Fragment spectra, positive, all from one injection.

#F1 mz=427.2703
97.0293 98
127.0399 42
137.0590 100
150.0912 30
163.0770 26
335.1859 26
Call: Not annotated. Elutes at 7.8 min.

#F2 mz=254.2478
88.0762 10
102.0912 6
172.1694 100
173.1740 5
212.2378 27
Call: Ion C16H32NO+, likely [M+H]+ of C16H31NO; structure open. (p = 0.94). Elutes at 7.7 min.
Chance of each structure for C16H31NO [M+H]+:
  0.25 N-cyclohexyldecanamide, CCCCCCCCCC(=O)NC1CCCCC1
  0.05 N-(3-methylcyclopentyl)decanamide, CCCCCCCCCC(=O)NC1CCC(C)C1
  0.70 something else

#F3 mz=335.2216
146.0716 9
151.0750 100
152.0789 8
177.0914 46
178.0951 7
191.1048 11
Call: Composition C20H31O4+; not identified further. (p = 1.00). Elutes at 7.5 min.

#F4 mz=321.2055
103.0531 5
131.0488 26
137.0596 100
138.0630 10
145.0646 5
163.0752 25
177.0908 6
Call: Composition C19H29O4+; not identified further. (p = 1.00). Elutes at 7.1 min.

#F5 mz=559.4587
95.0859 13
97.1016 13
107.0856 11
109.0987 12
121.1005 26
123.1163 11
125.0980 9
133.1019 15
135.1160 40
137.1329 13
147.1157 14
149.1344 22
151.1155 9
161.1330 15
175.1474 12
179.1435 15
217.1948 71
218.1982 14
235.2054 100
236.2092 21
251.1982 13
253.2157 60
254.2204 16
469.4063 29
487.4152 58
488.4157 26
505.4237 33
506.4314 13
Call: Ion C32H63O7+, likely [M+H]+ of C32H62O7; structure open. (p = 0.93). Elutes at 7.4 min.
Chance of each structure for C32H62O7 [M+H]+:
  0.17 O=C(O)CCCCCCCCC(O)CCCCCCOC(=O)CCCCCCCCC(O)CCCCCCO
  0.06 O=C(O)CCCCCCCCC(CCCCCCO)OC(=O)CCCCCCCCC(O)CCCCCCO
  0.77 something else

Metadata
Source given for the study: food metagenome
Acquired on: maXis
Sample: food category: food_source_plant; material: Other_vegetables_spices_mix_NFS; extract: ethanol-water (19:1); method: C18 reverse phase UHPLC, ESI positive, Bruker maXis impact HD; setting: solid material, frozen
Study: GFOP - Food - Beverage - Data set 1
Tags: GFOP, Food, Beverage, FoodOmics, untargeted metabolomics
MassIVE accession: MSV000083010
